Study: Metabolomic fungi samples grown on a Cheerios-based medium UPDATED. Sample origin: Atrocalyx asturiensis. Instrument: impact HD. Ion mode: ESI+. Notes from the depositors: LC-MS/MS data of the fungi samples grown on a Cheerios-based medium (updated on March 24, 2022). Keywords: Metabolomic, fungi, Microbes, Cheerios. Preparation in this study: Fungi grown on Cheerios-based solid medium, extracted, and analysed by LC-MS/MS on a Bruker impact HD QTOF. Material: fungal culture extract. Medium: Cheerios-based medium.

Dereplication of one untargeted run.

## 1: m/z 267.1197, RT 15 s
dominant (>50%)	136.0606 [C5H6N5+]
major (20-50%)	196.0613 [C10H6N5+ loss of H9NO3]
minor (5-20%)	95.0131 [C5H3O2+]	109.0659	113.0199	123.0797	127.0126 [C4H3N2O3+]	137.0449 [C5H5N4O+]	137.0647	139.0141 [C5H3N2O3+]	141.0172	146.9778	151.0358	164.9848	179.0334	184.9518	196.1061 [C9H14N3O2+ loss of CHN3O]
trace (<5%)	79.0218	84.0782	119.0353	119.0841	129.0308	133.1017	137.0950	140.0106	152.0696	167.1072	208.0558	209.0779
Interpretation: Ion C10H15N6O3+, likely [M+H]+ of C10H14N6O3; structure open.
Candidates for C10H14N6O3 [M+H]+, with the chance of each: 2-(aminomethyl)-5-(6-aminopurin-9-yl)oxolane-3,4-diol, NCC1OC(n2cnc3c(N)ncnc32)C(O)C1O 0.09; 2'-Amino-2'-deoxyadenosine, Nc1ncnc2c1ncn2C1OC(CO)C(O)C1N 0.07; 3'-Amino-3'-deoxyadenosine, Nc1ncnc2c1ncn2C1OC(CO)C(N)C1O 0.06; none of these 0.78

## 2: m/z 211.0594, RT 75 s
dominant (>50%)	193.0487 [C10H9O4+ loss of H2O]
major (20-50%)	123.0427	147.0437 [C9H7O2+ loss of CH2O2 + H2O]	165.0539 [C9H9O3+ loss of CH2O2]	175.0367 [C10H7O3+ loss of 2 H2O]
minor (5-20%)	81.0667	119.0477 [C8H7O+ loss of C2H4O4]	121.1004	194.0510
trace (<5%)	105.0695	109.0994	119.0853	123.0780	137.0239	137.0575	151.0410	151.1113	154.9757	158.9725	176.0470	179.0354	211.0578 [precursor]
Interpretation: Ion C10H11O5+, likely [M+H]+ of C10H10O5; structure open.

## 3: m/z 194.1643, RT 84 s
dominant (>50%)	125.1066 [C7H13N2+ loss of C4H7N]	126.1140
major (20-50%)	111.0910 [C6H11N2+ loss of C5H9N]	151.0380
minor (5-20%)	94.0633 [C6H8N+]	95.0480	108.0795 [C7H10N+ loss of C4H10N2]	127.1155	179.0313	194.1619 [precursor]
trace (<5%)	96.0666	105.0307	110.0587	112.0952	119.0467	129.0700	146.0581
Interpretation: Composition C11H20N3+; not identified further.
